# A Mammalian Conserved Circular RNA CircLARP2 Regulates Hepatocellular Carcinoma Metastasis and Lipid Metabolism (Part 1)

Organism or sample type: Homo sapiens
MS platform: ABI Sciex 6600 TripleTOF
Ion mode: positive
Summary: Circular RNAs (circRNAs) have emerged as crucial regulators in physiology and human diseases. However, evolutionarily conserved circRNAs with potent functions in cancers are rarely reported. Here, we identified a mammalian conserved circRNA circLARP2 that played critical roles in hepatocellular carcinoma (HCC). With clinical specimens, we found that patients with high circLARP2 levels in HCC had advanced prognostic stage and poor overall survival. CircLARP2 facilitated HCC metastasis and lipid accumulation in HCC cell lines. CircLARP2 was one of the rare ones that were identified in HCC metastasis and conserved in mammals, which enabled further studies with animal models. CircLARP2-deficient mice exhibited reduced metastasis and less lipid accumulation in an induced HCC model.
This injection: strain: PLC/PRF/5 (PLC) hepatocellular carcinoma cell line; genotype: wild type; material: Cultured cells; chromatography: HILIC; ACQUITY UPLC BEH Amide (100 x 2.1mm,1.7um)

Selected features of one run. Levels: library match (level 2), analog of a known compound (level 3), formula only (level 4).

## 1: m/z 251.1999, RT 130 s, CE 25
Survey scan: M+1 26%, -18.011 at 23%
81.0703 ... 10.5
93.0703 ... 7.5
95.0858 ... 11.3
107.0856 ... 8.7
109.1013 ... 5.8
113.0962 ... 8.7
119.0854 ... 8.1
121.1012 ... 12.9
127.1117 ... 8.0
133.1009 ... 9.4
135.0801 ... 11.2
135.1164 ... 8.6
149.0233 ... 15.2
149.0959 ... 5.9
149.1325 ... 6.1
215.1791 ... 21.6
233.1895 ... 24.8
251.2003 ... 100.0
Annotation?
Ion formula C16H27O2+; adduct and structure open.
Peaks: m/z 81.0703 C6H9+ loss of C10H18O2; m/z 93.0703 C7H9+ loss of C9H18O2; m/z 95.0858 C7H11+ loss of C9H16O2; m/z 107.0856 C8H11+ loss of C8H16O2; m/z 109.1013 C8H13+ loss of C8H14O2; m/z 113.0962 C7H13O+ loss of C9H14O; m/z 119.0854 C9H11+ loss of C7H16O2; m/z 121.1012 C9H13+ loss of C7H14O2; m/z 127.1117 C8H15O+ loss of C8H12O; m/z 133.1009 C10H13+ loss of C6H14O2; m/z 135.0801 C9H11O+ loss of C7H16O; m/z 135.1164 C10H15+ loss of C6H12O2; m/z 149.0959 C10H13O+ loss of C6H14O; m/z 149.1325 C11H17+ loss of C5H10O2; m/z 215.1791 C16H23+ loss of 2 H2O; m/z 233.1895 C16H25O+ loss of H2O; m/z 251.2003 C16H27O2+ (precursor)

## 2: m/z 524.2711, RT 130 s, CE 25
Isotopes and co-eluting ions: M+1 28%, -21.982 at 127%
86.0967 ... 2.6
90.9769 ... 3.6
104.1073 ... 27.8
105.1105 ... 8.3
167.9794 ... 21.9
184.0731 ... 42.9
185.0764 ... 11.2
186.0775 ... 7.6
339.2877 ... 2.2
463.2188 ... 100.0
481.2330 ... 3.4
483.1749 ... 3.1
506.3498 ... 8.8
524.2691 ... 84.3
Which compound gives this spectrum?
No confident match or formula.

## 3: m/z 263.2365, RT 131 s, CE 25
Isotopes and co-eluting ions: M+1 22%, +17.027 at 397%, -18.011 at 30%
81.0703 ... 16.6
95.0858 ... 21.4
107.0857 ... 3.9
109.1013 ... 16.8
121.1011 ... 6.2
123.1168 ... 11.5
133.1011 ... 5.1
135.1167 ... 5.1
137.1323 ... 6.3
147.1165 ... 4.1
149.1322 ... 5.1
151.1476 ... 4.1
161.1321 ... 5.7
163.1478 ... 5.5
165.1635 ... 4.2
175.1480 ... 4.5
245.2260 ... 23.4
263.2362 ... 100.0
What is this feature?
Ion formula C18H31O+; adduct and structure open. Likely class: Fatty Acyls.
Peaks: m/z 81.0703 C6H9+ loss of C12H22O; m/z 95.0858 C7H11+ loss of C11H20O; m/z 107.0857 C8H11+ loss of C10H20O; m/z 109.1013 C8H13+ loss of C10H18O; m/z 121.1011 C9H13+ loss of C9H18O; m/z 123.1168 C9H15+ loss of C9H16O; m/z 133.1011 C10H13+ loss of C8H18O; m/z 135.1167 C10H15+ loss of C8H16O; m/z 137.1323 C10H17+ loss of C8H14O; m/z 147.1165 C11H15+ loss of C7H16O; m/z 149.1322 C11H17+ loss of C7H14O; m/z 151.1476 C11H19+ loss of C7H12O; m/z 161.1321 C12H17+ loss of C6H14O; m/z 163.1478 C12H19+ loss of C6H12O; m/z 165.1635 C12H21+ loss of C6H10O; m/z 175.1480 C13H19+ loss of C5H12O; m/z 245.2260 C18H29+ loss of H2O; m/z 263.2362 C18H31O+ (precursor)

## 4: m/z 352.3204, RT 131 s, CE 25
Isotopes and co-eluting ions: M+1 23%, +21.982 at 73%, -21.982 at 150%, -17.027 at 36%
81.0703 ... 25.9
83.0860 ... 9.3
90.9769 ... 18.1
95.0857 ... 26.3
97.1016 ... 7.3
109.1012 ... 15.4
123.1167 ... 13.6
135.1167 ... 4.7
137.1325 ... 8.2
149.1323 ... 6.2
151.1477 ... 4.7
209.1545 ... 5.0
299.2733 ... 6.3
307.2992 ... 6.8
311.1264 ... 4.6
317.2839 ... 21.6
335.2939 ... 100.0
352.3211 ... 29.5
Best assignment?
Ion formula C22H42NO2+; adduct and structure open.
Peaks: m/z 81.0703 C6H9+; m/z 83.0860 C6H11+; m/z 95.0857 C7H11+; m/z 97.1016 C7H13+; m/z 109.1012 C8H13+; m/z 123.1167 C9H15+; m/z 135.1167 C10H15+; m/z 137.1325 C10H17+; m/z 149.1323 C11H17+; m/z 151.1477 C11H19+; m/z 209.1545 C13H21O2+ loss of C9H21N; m/z 299.2733 C22H35+ loss of 2 H2O + NH3; m/z 307.2992 C21H39O+ loss of CH3NO; m/z 317.2839 C22H37O+ loss of H2O + NH3; m/z 335.2939 C22H39O2+ loss of NH3; m/z 352.3211 C22H42NO2+ (precursor)

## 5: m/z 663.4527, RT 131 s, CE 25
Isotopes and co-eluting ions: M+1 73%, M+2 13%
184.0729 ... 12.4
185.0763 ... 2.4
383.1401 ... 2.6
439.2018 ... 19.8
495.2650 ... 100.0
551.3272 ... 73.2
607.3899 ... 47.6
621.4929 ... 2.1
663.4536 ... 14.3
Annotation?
[M+H]+ of Tris(2,4-di-tert-butylphenyl)phosphate (C42H63O4P); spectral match. CC(C)(C)c1ccc(OP(=O)(Oc2ccc(C(C)(C)C)cc2C(C)(C)C)Oc2ccc(C(C)(C)C)cc2C(C)(C)C)c(C(C)(C)C)c1. (Organic acids and derivatives / Organic phosphoric acids and derivatives).
Peaks: m/z 383.1401 C22H24O4P+; m/z 495.2650 C30H40O4P+ loss of C12H24; m/z 551.3272 C34H48O4P+ loss of C8H16; m/z 607.3899 C38H56O4P+ loss of C4H8; m/z 663.4536 C42H64O4P+ (precursor)

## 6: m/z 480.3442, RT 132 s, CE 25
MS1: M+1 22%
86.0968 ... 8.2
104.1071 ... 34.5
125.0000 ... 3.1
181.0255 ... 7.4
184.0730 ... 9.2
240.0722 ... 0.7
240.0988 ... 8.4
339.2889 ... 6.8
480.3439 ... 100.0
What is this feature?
Ion C24H51NO6P+, likely [M+H]+ of C24H50NO6P; structure open. Likely class: Glycerophospholipids.
Peaks: m/z 86.0968 C5H12N+; m/z 104.1071 C5H14NO+; m/z 125.0000 C2H6O4P+; m/z 181.0255 C5H10O5P+; m/z 184.0730 C5H15NO4P+; m/z 240.0988 C8H19NO5P+; m/z 339.2889 C21H39O3+ loss of C3H12NO3P; m/z 480.3439 C24H51NO6P+ (precursor)

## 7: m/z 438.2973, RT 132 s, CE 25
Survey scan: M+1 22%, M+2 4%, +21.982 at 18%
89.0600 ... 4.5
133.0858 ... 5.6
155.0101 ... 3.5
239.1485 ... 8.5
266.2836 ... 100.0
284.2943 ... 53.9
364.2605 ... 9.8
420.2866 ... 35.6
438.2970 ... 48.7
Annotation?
Lipid LPE O-16:1 (C21H44NO6P, [M+H]+), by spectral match. Belongs to ether lysophosphatidylethanolamine.
Peaks: m/z 155.0101 C3H8O5P+; m/z 266.2836 C18H36N+ loss of C3H9O6P; m/z 284.2943 C18H38NO+ loss of C3H7O5P; m/z 364.2605 C18H39NO4P+ loss of C3H6O2; m/z 420.2866 C21H43NO5P+ loss of H2O; m/z 438.2970 C21H45NO6P+ (precursor)

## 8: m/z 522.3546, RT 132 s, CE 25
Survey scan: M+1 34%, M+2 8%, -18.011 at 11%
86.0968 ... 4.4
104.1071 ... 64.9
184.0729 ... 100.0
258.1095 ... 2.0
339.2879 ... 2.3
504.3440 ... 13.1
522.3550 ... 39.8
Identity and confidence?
Level 3: LPC 18:1 | C26H52NO7P | [M+H]+. Double-bond position and branching are not determined.
Peaks: m/z 86.0968 C5H12N+; m/z 104.1071 C5H14NO+; m/z 184.0729 C5H15NO4P+; m/z 504.3440 C26H51NO6P+ loss of H2O; m/z 522.3550 C26H53NO7P+ (precursor)

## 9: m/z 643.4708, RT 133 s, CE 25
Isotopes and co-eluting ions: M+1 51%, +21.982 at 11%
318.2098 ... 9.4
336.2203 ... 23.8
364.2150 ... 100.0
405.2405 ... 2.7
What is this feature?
No confident match or formula.

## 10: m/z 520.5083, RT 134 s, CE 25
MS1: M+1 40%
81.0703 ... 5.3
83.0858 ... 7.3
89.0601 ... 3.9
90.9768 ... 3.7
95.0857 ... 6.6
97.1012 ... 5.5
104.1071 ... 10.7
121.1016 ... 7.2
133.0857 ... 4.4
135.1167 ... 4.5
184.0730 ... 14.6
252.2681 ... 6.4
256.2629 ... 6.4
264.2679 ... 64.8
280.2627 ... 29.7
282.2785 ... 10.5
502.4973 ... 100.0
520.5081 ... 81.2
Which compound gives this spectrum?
Level 3: Cer 18:1;O2/16:0 | C34H67NO3 | [M+H-H2O]+.
Peaks: m/z 81.0703 C6H9+; m/z 83.0858 C6H11+; m/z 95.0857 C7H11+; m/z 97.1012 C7H13+; m/z 121.1016 C9H13+; m/z 135.1167 C10H15+; m/z 252.2681 C17H34N+; m/z 256.2629 C16H34NO+; m/z 264.2679 C18H34N+; m/z 282.2785 C18H36NO+; m/z 502.4973 C34H64NO+ loss of H2O; m/z 520.5081 C34H66NO2+ (precursor)

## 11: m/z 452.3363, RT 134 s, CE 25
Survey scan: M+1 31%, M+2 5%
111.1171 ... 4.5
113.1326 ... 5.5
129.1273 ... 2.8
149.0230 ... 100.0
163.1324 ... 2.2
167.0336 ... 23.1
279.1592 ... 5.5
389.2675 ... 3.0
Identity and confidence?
Ion C26H46NO5+, likely [M+NH4]+ of C26H42O5; structure open. Likely class: Benzene and substituted derivatives.
Peaks: m/z 111.1171 C8H15+; m/z 113.1326 C8H17+; m/z 149.0230 C8H5O3+; m/z 167.0336 C8H7O4+; m/z 279.1592 C16H23O4+ loss of C10H23NO

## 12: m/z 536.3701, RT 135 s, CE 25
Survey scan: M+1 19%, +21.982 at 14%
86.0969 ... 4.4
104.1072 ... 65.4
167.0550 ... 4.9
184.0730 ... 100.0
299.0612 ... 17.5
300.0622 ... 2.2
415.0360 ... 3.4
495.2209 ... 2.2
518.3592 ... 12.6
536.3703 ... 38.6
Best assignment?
LPC 19:1, C27H54NO7P, [M+H]+; lysophosphatidylcholine by its class-specific fragments.
Peaks: m/z 86.0969 C5H12N+; m/z 104.1072 C5H14NO+; m/z 184.0730 C5H15NO4P+; m/z 536.3703 C27H55NO7P+ (precursor)

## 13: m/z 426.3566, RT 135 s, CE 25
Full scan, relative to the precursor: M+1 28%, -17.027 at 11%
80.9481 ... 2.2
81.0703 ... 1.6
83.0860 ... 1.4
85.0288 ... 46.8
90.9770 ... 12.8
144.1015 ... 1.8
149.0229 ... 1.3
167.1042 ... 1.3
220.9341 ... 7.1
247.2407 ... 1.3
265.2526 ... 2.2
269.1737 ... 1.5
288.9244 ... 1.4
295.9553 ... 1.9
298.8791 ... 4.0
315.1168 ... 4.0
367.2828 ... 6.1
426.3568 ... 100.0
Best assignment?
Lipid: CAR 18:1 (C25H47NO4, [M+H]+).
Peaks: m/z 85.0288 C4H5O2+; m/z 265.2526 C18H33O+ loss of C7H15NO3; m/z 426.3568 C25H48NO4+ (precursor)

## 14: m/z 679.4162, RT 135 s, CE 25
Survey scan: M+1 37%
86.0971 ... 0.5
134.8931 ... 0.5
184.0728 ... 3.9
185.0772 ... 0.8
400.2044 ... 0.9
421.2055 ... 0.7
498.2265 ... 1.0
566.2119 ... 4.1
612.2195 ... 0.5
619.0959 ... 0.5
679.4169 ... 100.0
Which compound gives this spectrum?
Unassigned.

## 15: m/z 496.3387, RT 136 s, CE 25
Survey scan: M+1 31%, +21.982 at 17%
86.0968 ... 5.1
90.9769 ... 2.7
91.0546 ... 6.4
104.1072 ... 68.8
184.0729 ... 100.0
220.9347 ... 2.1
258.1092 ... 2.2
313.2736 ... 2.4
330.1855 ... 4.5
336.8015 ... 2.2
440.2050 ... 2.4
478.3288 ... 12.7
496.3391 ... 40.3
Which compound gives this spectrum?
Fragments are those of a lysophosphatidylcholine. Mass fits LPC 16:0, C24H50NO7P, as [M+H]+.
Peaks: m/z 86.0968 C5H12N+; m/z 91.0546 C7H7+; m/z 104.1072 C5H14NO+; m/z 184.0729 C5H15NO4P+; m/z 478.3288 C24H49NO6P+ loss of H2O; m/z 496.3391 C24H51NO7P+ (precursor)

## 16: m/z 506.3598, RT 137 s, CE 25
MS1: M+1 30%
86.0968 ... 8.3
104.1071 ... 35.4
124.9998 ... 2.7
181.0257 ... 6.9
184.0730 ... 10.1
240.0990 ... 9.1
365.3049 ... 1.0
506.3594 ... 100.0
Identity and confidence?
Lipid LPC O-18:2 (C26H52NO6P, [M+H]+); chains and positions are not fixed.
Peaks: m/z 86.0968 C5H12N+; m/z 104.1071 C5H14NO+; m/z 124.9998 C2H6O4P+; m/z 181.0257 C5H10O5P+; m/z 184.0730 C5H15NO4P+; m/z 240.0990 C8H19NO5P+; m/z 506.3594 C26H53NO6P+ (precursor)

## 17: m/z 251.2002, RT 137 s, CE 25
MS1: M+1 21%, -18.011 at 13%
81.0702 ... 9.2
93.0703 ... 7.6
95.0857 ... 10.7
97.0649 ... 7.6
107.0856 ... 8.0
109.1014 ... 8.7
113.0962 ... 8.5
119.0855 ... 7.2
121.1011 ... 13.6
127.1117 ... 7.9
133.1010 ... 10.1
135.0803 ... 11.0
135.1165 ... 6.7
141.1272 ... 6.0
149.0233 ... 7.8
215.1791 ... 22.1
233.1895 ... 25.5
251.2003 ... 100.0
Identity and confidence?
Ion formula C16H27O2+; adduct and structure open.
Peaks: m/z 81.0702 C6H9+ loss of C10H18O2; m/z 93.0703 C7H9+ loss of C9H18O2; m/z 95.0857 C7H11+ loss of C9H16O2; m/z 97.0649 C6H9O+ loss of C10H18O; m/z 107.0856 C8H11+ loss of C8H16O2; m/z 109.1014 C8H13+ loss of C8H14O2; m/z 113.0962 C7H13O+ loss of C9H14O; m/z 119.0855 C9H11+ loss of C7H16O2; m/z 121.1011 C9H13+ loss of C7H14O2; m/z 127.1117 C8H15O+ loss of C8H12O; m/z 133.1010 C10H13+ loss of C6H14O2; m/z 135.0803 C9H11O+ loss of C7H16O; m/z 135.1165 C10H15+ loss of C6H12O2; m/z 141.1272 C9H17O+ loss of C7H10O; m/z 215.1791 C16H23+ loss of 2 H2O; m/z 233.1895 C16H25O+ loss of H2O; m/z 251.2003 C16H27O2+ (precursor)

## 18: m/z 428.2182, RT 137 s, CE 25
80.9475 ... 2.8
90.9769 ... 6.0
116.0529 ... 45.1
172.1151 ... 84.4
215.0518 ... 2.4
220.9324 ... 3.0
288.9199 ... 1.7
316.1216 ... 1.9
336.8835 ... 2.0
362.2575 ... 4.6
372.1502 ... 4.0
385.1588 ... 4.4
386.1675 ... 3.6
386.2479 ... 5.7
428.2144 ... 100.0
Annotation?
Not annotated.

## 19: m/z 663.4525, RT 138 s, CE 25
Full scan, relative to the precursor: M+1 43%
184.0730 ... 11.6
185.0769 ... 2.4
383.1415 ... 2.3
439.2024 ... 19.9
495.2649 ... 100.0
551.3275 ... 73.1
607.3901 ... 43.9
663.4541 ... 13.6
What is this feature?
C42H63O4P, seen as [M+H]+. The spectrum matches Tris(2,4-di-tert-butylphenyl)phosphate, CC(C)(C)c1ccc(OP(=O)(Oc2ccc(C(C)(C)C)cc2C(C)(C)C)Oc2ccc(C(C)(C)C)cc2C(C)(C)C)c(C(C)(C)C)c1 (MSI level 2). (Organic acids and derivatives > Organic phosphoric acids and derivatives).
Peaks: m/z 383.1415 C22H24O4P+; m/z 439.2024 C26H32O4P+; m/z 495.2649 C30H40O4P+ loss of C12H24; m/z 551.3275 C34H48O4P+ loss of C8H16; m/z 607.3901 C38H56O4P+ loss of C4H8; m/z 663.4541 C42H64O4P+ (precursor)

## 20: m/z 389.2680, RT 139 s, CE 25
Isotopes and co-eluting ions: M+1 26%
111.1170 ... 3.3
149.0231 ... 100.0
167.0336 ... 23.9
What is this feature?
Ion formula C24H37O4+; adduct and structure open. Likely class: Benzene and substituted derivatives.
Peaks: m/z 149.0231 C8H5O3+; m/z 167.0336 C8H7O4+
